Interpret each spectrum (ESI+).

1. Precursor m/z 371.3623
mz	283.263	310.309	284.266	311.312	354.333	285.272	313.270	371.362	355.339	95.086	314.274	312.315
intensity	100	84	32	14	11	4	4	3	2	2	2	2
assignment	C18H35O2+ (loss of C4H12N2)	C20H40NO+ (loss of C2H7NO)	-	-	C22H44NO2+ (loss of NH3)	-	-	precursor	-	-	-	-
ID: C22H47N2O2+; most likely C22H46N2O2 as [M+H]+. No structure assigned. (p = 0.95). Observed at 498 s.
Possible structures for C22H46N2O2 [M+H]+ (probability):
  N-[2-(2-hydroxyethylamino)ethyl]octadecanamide, CCCCCCCCCCCCCCCCCC(=O)NCCNCCO: 0.30
  N-(2-aminoethyl)-N-(2-hydroxyethyl)octadecanamide, CCCCCCCCCCCCCCCCCC(=O)N(CCN)CCO: 0.03
  other: 0.67

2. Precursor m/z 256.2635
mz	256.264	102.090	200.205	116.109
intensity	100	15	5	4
assignment	precursor	C5H12NO+	-	-
ID: Ion formula C16H34NO+; adduct and structure open. (p = 0.92). Observed at 567 s.
Possible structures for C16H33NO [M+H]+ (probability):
  N-(9-methyldecyl)pentanamide, CCCCC(=O)NCCCCCCCCC(C)C: 0.30
  N-undecylpentanamide, CCCCCCCCCCCNC(=O)CCCC: 0.16
  Palmitamide, CCCCCCCCCCCCCCCC(N)=O: 0.07
  N,N-dimethyltetradecanamide, CCCCCCCCCCCCCC(=O)N(C)C: 0.05
  3-methyl-N-undecylbutanamide, CCCCCCCCCCCNC(=O)CC(C)C: 0.05
  other: 0.37

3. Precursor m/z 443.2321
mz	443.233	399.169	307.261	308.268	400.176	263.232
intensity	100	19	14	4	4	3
assignment	precursor	C25H23N2O3+ (loss of C3H8)	-	-	-	-
ID: Ion formula C28H31N2O3+; adduct and structure open. (p = 1.00). Observed at 408 s.

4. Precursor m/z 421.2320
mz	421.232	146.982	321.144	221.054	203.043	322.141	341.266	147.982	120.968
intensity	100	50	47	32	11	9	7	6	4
assignment	precursor	-	C12H27NaO6P+	-	C6H13NaO4P+	-	C18H38NaO4+ (loss of HPO3)	-	C2H2O4P+
ID: C18H39NaO7P+; most likely C18H39O7P as [M+Na]+. No structure assigned. Class: Organic phosphoric acids and derivatives. (p = 0.99). Observed at 482 s.
Possible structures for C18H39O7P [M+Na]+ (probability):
  Tri(butoxyethyl)phosphate, CCCCOCCOP(=O)(OCCOCCCC)OCCOCCCC: 0.17
  other: 0.83

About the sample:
Organism listed for the study: Homo sapiens
MS platform: maXis
Sample: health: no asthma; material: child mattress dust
Title: Mattress Dust
